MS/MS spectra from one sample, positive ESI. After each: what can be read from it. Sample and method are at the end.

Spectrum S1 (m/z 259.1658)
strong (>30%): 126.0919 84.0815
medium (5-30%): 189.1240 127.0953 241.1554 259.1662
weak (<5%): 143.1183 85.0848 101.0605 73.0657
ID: C12H23N2O4+; most likely C12H22N2O4 as [M+H]+. No structure assigned. Class: Carboxylic acids and derivatives. (p = 1.00). Elutes at 354 s.
Peak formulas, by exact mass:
  84.0815 C5H10N+
  126.0919 C7H12NO+
  143.1183 C7H15N2O+
  189.1240 C8H17N2O3+ (loss of C4H6O)
  241.1554 C12H21N2O3+ (loss of H2O)
  259.1662 C12H23N2O4+ precursor
Candidates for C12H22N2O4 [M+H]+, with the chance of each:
  CCCC(=O)NC(CCCCNC(C)=O)C(=O)O (in silico) (20%)
  CCCC(=O)NCCCCC(NC(C)=O)C(=O)O (in silico) (4%)
  other (76%)

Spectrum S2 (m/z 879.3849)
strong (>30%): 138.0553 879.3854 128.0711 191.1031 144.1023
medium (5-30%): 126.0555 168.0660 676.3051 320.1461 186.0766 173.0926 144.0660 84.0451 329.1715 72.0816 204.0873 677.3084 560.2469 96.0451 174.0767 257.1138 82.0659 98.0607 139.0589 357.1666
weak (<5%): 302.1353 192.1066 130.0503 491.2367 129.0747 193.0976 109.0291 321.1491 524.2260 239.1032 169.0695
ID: C36H59N6O19+; most likely C36H58N6O19 as [M+H]+. No structure assigned. Class: Carboxylic acids and derivatives. (p = 0.90). Elutes at 355 s.
Peak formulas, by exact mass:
  72.0816 C4H10N+
  82.0659 C5H8N+
  84.0451 C4H6NO+
  96.0451 C5H6NO+
  98.0607 C5H8NO+
  126.0555 C6H8NO2+
  128.0711 C6H10NO2+
  138.0553 C7H8NO2+
  144.0660 C6H10NO3+
  144.1023 C7H14NO2+
  168.0660 C8H10NO3+
  173.0926 C7H13N2O3+
  174.0767 C7H12NO4+
  186.0766 C8H12NO4+
  191.1031 C7H15N2O4+
  204.0873 C8H14NO5+
  257.1138 C11H17N2O5+
  302.1353 C12H20N3O6+
  320.1461 C12H22N3O7+
  329.1715 C15H25N2O6+
  560.2469 C24H38N3O12+
  879.3854 C36H59N6O19+ precursor
Candidates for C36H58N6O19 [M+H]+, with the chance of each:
  CC(=O)NC1C(OC2C3COC(O3)C(NC(C)=O)C2OC(C)C(=O)NC(C(=O)NC(CCC(=O)NC(CCCC(N)C(=O)O)C(=O)O)C(=O)O)C(C)C)OC(CO)C(O)C1O (in silico) (17%)
  other (83%)

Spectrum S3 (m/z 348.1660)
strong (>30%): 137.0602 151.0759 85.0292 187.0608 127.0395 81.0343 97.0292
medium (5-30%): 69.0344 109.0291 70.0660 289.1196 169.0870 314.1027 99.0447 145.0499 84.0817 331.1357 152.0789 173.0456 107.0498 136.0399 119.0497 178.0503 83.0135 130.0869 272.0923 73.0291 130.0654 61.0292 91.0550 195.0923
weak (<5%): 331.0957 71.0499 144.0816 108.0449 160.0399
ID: Composition C15H26NO8+; not identified further. Class: Organooxygen compounds. (p = 1.00). Elutes at 355 s.
Peak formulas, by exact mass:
  61.0292 C2H5O2+
  69.0344 C4H5O+
  73.0291 C3H5O2+
  81.0343 C5H5O+
  83.0135 C4H3O2+
  85.0292 C4H5O2+
  91.0550 C7H7+
  97.0292 C5H5O2+
  99.0447 C5H7O2+
  107.0498 C7H7O+
  109.0291 C6H5O2+
  119.0497 C8H7O+
  127.0395 C6H7O3+
  137.0602 C8H9O2+
  145.0499 C6H9O4+
  151.0759 C9H11O2+
  169.0870 C9H13O3+
  173.0456 C7H9O5+
  178.0503 C9H8NO3+
  187.0608 C8H11O5+

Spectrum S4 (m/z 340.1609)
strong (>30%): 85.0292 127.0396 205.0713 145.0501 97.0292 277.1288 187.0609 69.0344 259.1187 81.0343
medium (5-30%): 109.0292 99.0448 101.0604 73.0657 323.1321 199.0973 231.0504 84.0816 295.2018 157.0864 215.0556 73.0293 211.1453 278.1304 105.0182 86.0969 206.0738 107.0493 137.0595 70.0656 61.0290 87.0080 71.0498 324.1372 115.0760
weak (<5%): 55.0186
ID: C13H26NO9+; most likely C13H22O9 as [M+NH4]+. No structure assigned. (p = 0.99). Elutes at 355 s.
Peak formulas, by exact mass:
  61.0290 C2H5O2+
  69.0344 C4H5O+
  71.0498 C4H7O+
  73.0293 C3H5O2+
  73.0657 C4H9O+
  81.0343 C5H5O+
  85.0292 C4H5O2+
  87.0080 C3H3O3+
  97.0292 C5H5O2+
  99.0448 C5H7O2+
  101.0604 C5H9O2+
  105.0182 C3H5O4+
  107.0493 C7H7O+
  109.0292 C6H5O2+
  115.0760 C6H11O2+
  127.0396 C6H7O3+
  137.0595 C8H9O2+
  145.0501 C6H9O4+
  157.0864 C8H13O3+
  187.0609 C8H11O5+
  199.0973 C10H15O4+
  205.0713 C8H13O6+
  259.1187 C12H19O6+ (loss of CH7NO3)
  277.1288 C12H21O7+ (loss of CH5NO2)

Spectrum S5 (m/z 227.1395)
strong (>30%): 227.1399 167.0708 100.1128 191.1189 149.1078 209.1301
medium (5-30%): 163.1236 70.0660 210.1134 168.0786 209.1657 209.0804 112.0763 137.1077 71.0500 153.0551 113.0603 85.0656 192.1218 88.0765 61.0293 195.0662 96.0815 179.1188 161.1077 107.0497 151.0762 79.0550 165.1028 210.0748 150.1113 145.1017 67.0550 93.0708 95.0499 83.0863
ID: C11H19N2O3+; most likely C11H18N2O3 as [M+H]+. No structure assigned. (p = 0.82). Elutes at 355 s.
Peak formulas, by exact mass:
  61.0293 C2H5O2+
  67.0550 C5H7+
  70.0660 C4H8N+
  71.0500 C4H7O+
  79.0550 C6H7+
  83.0863 C6H11+
  85.0656 C5H9O+
  88.0765 C4H10NO+
  93.0708 C7H9+
  95.0499 C6H7O+
  96.0815 C6H10N+
  100.1128 C6H14N+
  107.0497 C7H7O+
  112.0763 C6H10NO+
  113.0603 C6H9O2+
  137.1077 C8H13N2+ (loss of C3H6O3)
  149.1078 C9H13N2+ (loss of C2H6O3)
  151.0762 C9H11O2+ (loss of C2H8N2O)
  153.0551 C8H9O3+ (loss of C3H10N2)
  161.1077 C10H13N2+ (loss of CH6O3)
  163.1236 C10H15N2+ (loss of CH2O2 + H2O)
  165.1028 C9H13N2O+ (loss of C2H6O2)
  167.0708 C9H11O3+ (loss of C2H8N2)
  168.0786 C9H12O3+•
  179.1188 C10H15N2O+ (loss of CH4O2)
  191.1189 C11H15N2O+ (loss of 2 H2O)
  209.1301 C11H17N2O2+ (loss of H2O)
  210.1134 C11H16NO3+ (loss of NH3)
  227.1399 C11H19N2O3+ precursor

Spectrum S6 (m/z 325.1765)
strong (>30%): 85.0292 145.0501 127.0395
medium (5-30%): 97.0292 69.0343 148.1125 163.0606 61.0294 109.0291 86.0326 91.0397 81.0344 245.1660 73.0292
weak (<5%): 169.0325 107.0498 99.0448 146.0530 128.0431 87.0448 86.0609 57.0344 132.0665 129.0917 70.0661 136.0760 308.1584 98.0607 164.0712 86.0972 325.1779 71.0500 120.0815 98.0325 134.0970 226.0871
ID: Ion formula probably C16H25N2O5+. (p = 0.65). Elutes at 356 s.
Peak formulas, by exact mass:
  61.0294 C2H5O2+
  69.0343 C4H5O+
  73.0292 C3H5O2+
  81.0344 C5H5O+
  85.0292 C4H5O2+
  91.0397 C3H7O3+
  97.0292 C5H5O2+
  99.0448 C5H7O2+
  107.0498 C7H7O+
  109.0291 C6H5O2+
  127.0395 C6H7O3+
  145.0501 C6H9O4+
  148.1125 C10H14N+
  163.0606 C6H11O5+
  245.1660 C15H21N2O+ (loss of CH4O4)
  325.1779 C16H25N2O5+ precursor
Candidates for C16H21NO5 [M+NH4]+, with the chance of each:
  2-(3-ethylindol-1-yl)-6-(hydroxymethyl)oxane-3,4,5-triol, CCc1cn(C2OC(CO)C(O)C(O)C2O)c2ccccc12 (10%)
  other (90%)

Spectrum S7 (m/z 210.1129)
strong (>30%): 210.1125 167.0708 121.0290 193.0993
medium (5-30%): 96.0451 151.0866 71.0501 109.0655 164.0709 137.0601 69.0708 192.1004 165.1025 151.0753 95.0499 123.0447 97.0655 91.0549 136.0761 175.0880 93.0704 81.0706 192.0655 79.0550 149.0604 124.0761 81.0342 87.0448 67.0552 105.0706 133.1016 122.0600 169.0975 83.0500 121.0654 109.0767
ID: Composition C11H16NO3+; not identified further. (p = 0.99). Elutes at 357 s.
Peak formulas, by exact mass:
  67.0552 C5H7+
  69.0708 C5H9+
  71.0501 C4H7O+
  79.0550 C6H7+
  81.0342 C5H5O+
  81.0706 C6H9+
  83.0500 C5H7O+
  87.0448 C4H7O2+
  91.0549 C7H7+
  93.0704 C7H9+
  95.0499 C6H7O+
  96.0451 C5H6NO+
  97.0655 C6H9O+
  105.0706 C8H9+
  109.0655 C7H9O+
  121.0290 C7H5O2+ (loss of C4H11NO)
  121.0654 C8H9O+ (loss of C3H7NO2)
  122.0600 C7H8NO+ (loss of C4H8O2)
  123.0447 C7H7O2+ (loss of C4H9NO)
  124.0761 C7H10NO+ (loss of C4H6O2)
  133.1016 C10H13+ (loss of CH3NO3)
  136.0761 C8H10NO+ (loss of C3H6O2)
  137.0601 C8H9O2+ (loss of C3H7NO)
  149.0604 C9H9O2+ (loss of C2H7NO)
  151.0753 C9H11O2+ (loss of C2H5NO)
  164.0709 C9H10NO2+ (loss of C2H6O)
  167.0708 C9H11O3+ (loss of C2H5N)
  210.1125 C11H16NO3+ precursor

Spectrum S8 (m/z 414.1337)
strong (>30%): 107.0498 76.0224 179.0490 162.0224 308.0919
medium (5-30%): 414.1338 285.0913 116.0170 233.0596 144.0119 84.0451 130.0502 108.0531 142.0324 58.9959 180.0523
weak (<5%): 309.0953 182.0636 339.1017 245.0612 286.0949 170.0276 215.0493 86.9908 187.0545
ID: Level 2: S-(4-Hydroxybenzyl)glutathione | C17H23N3O7S | [M+H]+ | NC(CCC(=O)NC(CSCc1ccc(O)cc1)C(=O)NCC(=O)O)C(=O)O The spectrum does not separate it from C=CC=CC=CC(=O)NC(CCC(=O)NC(CS)C(=O)NCC(=O)O)C(=O)O. Compound class: Organic acids and derivatives > Carboxylic acids and derivatives. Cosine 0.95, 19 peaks. Elutes at 358 s.
Peak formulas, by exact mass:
  58.9959 C2H3S+
  76.0224 C2H6NS+
  84.0451 C4H6NO+
  86.9908 C3H3OS+
  107.0498 C7H7O+
  116.0170 C4H6NOS+
  130.0502 C5H8NO3+
  142.0324 C6H8NOS+
  144.0119 C5H6NO2S+
  162.0224 C5H8NO3S+
  170.0276 C7H8NO2S+
  179.0490 C5H11N2O3S+
  182.0636 C9H12NOS+
  245.0612 C9H13N2O4S+
  285.0913 C12H17N2O4S+
  308.0919 C10H18N3O6S+
  339.1017 C15H19N2O5S+ (loss of C2H5NO2)
  414.1338 C17H24N3O7S+ precursor

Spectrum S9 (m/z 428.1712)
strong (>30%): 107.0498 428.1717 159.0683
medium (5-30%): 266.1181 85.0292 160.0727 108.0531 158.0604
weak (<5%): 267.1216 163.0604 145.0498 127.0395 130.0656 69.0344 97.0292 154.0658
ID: C23H26NO7+; most likely C23H25NO7 as [M+H]+. No structure assigned. (p = 0.75). Elutes at 358 s.
Peak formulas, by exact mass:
  85.0292 C4H5O2+
  107.0498 C7H7O+
  158.0604 C10H8NO+
  159.0683 C10H9NO+•
  163.0604 C6H11O5+
  266.1181 C17H16NO2+
  428.1717 C23H26NO7+ precursor

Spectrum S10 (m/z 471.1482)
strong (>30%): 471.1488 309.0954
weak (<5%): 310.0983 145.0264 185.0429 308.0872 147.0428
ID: C19H28NaO12+; most likely C19H28O12 as [M+Na]+. No structure assigned. Class: Organooxygen compounds. (p = 1.00). Elutes at 358 s.
Peak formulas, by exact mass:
  145.0264 C7H6NaO2+
  185.0429 C6H10NaO5+
  309.0954 C13H18NaO7+
  471.1488 C19H28NaO12+ precursor

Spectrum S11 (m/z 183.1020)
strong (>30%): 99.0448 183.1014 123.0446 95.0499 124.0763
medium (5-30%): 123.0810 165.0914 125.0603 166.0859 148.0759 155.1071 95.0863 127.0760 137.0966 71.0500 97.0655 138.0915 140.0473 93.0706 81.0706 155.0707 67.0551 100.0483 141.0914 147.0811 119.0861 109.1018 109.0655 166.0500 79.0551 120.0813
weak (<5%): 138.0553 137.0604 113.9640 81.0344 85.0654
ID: C10H15O3+; most likely C10H14O3 as [M+H]+. No structure assigned. (p = 0.81). Elutes at 358 s.
Peak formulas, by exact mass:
  67.0551 C5H7+
  71.0500 C4H7O+
  79.0551 C6H7+
  81.0344 C5H5O+
  81.0706 C6H9+
  93.0706 C7H9+ (loss of C3H6O3)
  95.0499 C6H7O+ (loss of C4H8O2)
  95.0863 C7H11+ (loss of C3H4O3)
  97.0655 C6H9O+ (loss of C4H6O2)
  99.0448 C5H7O2+ (loss of C5H8O)
  109.0655 C7H9O+ (loss of C3H6O2)
  109.1018 C8H13+ (loss of C2H2O3)
  119.0861 C9H11+ (loss of CH2O2 + H2O)
  123.0446 C7H7O2+ (loss of C3H8O)
  123.0810 C8H11O+ (loss of C2H4O2)
  125.0603 C7H9O2+ (loss of C3H6O)
  127.0760 C7H11O2+ (loss of C3H4O)
  137.0604 C8H9O2+ (loss of C2H6O)
  137.0966 C9H13O+ (loss of CH2O2)
  140.0473 C7H8O3+•
  141.0914 C8H13O2+ (loss of C2H2O)
  147.0811 C10H11O+ (loss of 2 H2O)
  155.0707 C8H11O3+ (loss of C2H4)
  155.1071 C9H15O2+ (loss of CO)
  165.0914 C10H13O2+ (loss of H2O)
  183.1014 C10H15O3+ precursor

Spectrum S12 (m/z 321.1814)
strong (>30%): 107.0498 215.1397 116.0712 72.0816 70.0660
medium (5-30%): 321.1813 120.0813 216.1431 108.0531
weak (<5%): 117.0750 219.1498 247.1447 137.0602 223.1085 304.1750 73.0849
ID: C17H25N2O4+; most likely C17H24N2O4 as [M+H]+. No structure assigned. Class: Carboxylic acids and derivatives. (p = 0.97). Elutes at 358 s.
Peak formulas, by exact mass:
  70.0660 C4H8N+
  72.0816 C4H10N+
  107.0498 C7H7O+
  116.0712 C5H10NO2+
  120.0813 C8H10N+
  215.1397 C10H19N2O3+
  321.1813 C17H25N2O4+ precursor
Candidates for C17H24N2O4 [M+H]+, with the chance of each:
  CC(C)C(NCc1ccccc1O)C(=O)N1CCCC1C(=O)O (in silico) (13%)
  other (87%)

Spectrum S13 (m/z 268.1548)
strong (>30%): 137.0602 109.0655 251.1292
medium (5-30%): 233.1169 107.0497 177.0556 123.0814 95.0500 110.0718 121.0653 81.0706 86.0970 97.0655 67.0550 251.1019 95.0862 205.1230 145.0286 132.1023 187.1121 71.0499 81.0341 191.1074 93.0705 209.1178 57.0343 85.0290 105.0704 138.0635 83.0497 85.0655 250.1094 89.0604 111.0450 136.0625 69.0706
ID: Composition C14H22NO4+; not identified further. (p = 1.00). Elutes at 358 s.
Peak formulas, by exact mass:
  57.0343 C3H5O+
  67.0550 C5H7+
  69.0706 C5H9+
  71.0499 C4H7O+
  81.0341 C5H5O+
  81.0706 C6H9+
  83.0497 C5H7O+
  85.0290 C4H5O2+
  85.0655 C5H9O+
  93.0705 C7H9+
  95.0500 C6H7O+
  95.0862 C7H11+
  97.0655 C6H9O+
  105.0704 C8H9+
  107.0497 C7H7O+
  109.0655 C7H9O+
  111.0450 C6H7O2+
  121.0653 C8H9O+
  123.0814 C8H11O+
  137.0602 C8H9O2+
  145.0286 C9H5O2+
  187.1121 C13H15O+ (loss of CH7NO3)
  191.1074 C12H15O2+ (loss of C2H7NO2)
  205.1230 C13H17O2+ (loss of CH5NO2)
  209.1178 C12H17O3+ (loss of C2H5NO)
  251.1292 C14H19O4+ (loss of NH3)

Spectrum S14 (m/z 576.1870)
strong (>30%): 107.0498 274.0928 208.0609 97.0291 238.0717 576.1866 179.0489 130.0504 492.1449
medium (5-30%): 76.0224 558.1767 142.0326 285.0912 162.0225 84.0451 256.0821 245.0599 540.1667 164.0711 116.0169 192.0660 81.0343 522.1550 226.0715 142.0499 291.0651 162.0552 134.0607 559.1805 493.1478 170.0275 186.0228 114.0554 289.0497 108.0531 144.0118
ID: C23H34N3O12S+; most likely C23H33N3O12S as [M+H]+. No structure assigned. Class: Carboxylic acids and derivatives. (p = 0.98). Elutes at 360 s.
Peak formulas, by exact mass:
  76.0224 C2H6NS+
  81.0343 C5H5O+
  84.0451 C4H6NO+
  97.0291 C5H5O2+
  107.0498 C7H7O+
  114.0554 C5H8NO2+
  116.0169 C4H6NOS+
  130.0504 C5H8NO3+
  134.0607 C8H8NO+
  142.0326 C6H8NOS+
  142.0499 C6H8NO3+
  144.0118 C5H6NO2S+
  162.0225 C5H8NO3S+
  162.0552 C9H8NO2+
  164.0711 C9H10NO2+
  170.0275 C7H8NO2S+
  179.0489 C5H11N2O3S+
  186.0228 C7H8NO3S+
  192.0660 C10H10NO3+
  208.0609 C10H10NO4+
  226.0715 C10H12NO5+
  238.0717 C11H12NO5+
  245.0599 C9H13N2O4S+
  256.0821 C11H14NO6+
  274.0928 C11H16NO7+
  492.1449 C22H26N3O8S+ (loss of CH8O4)
  522.1550 C20H30N2O12S+•
  540.1667 C23H30N3O10S+ (loss of 2 H2O)
  558.1767 C23H32N3O11S+ (loss of H2O)
  576.1866 C23H34N3O12S+ precursor

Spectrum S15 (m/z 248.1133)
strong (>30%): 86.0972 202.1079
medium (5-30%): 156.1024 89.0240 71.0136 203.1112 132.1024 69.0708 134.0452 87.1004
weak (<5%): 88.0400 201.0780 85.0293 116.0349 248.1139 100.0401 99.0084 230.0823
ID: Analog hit: 2-(3-carboxypropanoylamino)-3-methylpentanoic acid | CCC(C)C(NC(=O)CCC(=O)O)C(=O)O | [M+H]+ | delta +15.9949 | +O. That gives C10H17NO6 ([M+H]+). Treat the relationship as a lead only. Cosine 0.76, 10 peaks. Elutes at 360 s.
Peak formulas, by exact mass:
  69.0708 C5H9+
  71.0136 C3H3O2+
  86.0972 C5H12N+
  88.0400 C3H6NO2+
  89.0240 C3H5O3+
  100.0401 C4H6NO2+
  116.0349 C4H6NO3+
  132.1024 C6H14NO2+
  134.0452 C4H8NO4+
  202.1079 C9H16NO4+ (loss of CH2O2)
  248.1139 C10H18NO6+ precursor

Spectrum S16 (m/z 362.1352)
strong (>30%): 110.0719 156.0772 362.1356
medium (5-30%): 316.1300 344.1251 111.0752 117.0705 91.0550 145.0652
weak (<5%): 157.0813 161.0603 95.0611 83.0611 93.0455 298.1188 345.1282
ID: C17H20N3O6+; most likely C17H19N3O6 as [M+H]+. No structure assigned. Class: Carboxylic acids and derivatives. (p = 1.00). Elutes at 361 s.
Peak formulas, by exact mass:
  91.0550 C7H7+
  95.0611 C5H7N2+
  110.0719 C5H8N3+
  117.0705 C9H9+
  145.0652 C10H9O+
  156.0772 C6H10N3O2+
  161.0603 C10H9O2+
  316.1300 C16H18N3O4+ (loss of CH2O2)
  344.1251 C17H18N3O5+ (loss of H2O)
  362.1356 C17H20N3O6+ precursor
Candidates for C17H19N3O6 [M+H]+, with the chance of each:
  O=C(CC(O)(Cc1ccccc1)C(=O)O)NC(Cc1cnc[nH]1)C(=O)O (in silico) (15%)
  other (85%)

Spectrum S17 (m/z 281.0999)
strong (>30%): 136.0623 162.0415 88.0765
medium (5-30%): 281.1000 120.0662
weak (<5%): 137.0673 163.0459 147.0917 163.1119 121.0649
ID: C10H13N6O4+; most likely C10H12N6O4 as [M+H]+. No structure assigned. (p = 0.96). Elutes at 361 s.
Peak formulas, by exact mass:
  88.0765 C4H10NO+
  120.0662 C4H10NO3+
  136.0623 C5H6N5+
  162.0415 C6H4N5O+
  281.1000 C10H13N6O4+ precursor
Candidates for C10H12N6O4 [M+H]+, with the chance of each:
  3-hydroxy-2-(7H-purin-6-ylcarbamoylamino)butanoic acid, CC(O)C(NC(=O)Nc1ncnc2nc[nH]c12)C(=O)O (37%)
  other (63%)

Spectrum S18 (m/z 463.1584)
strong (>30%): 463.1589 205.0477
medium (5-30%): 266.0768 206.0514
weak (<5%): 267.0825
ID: C21H28NaO10+; most likely C21H28O10 as [M+Na]+. No structure assigned. (p = 0.90). Elutes at 361 s.
Peak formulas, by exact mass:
  205.0477 C9H10NaO4+
  266.0768 C11H15NaO6+•
  463.1589 C21H28NaO10+ precursor
Candidates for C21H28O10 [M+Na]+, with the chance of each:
  COc1cc(C(O)C(CO)Oc2c(OC)cc(C(O)C(O)CO)cc2OC)ccc1O (23%)
  other (77%)

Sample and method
Source: Cyrtopodium glutiniferum
MS platform: Q Exactive Plus
Preparation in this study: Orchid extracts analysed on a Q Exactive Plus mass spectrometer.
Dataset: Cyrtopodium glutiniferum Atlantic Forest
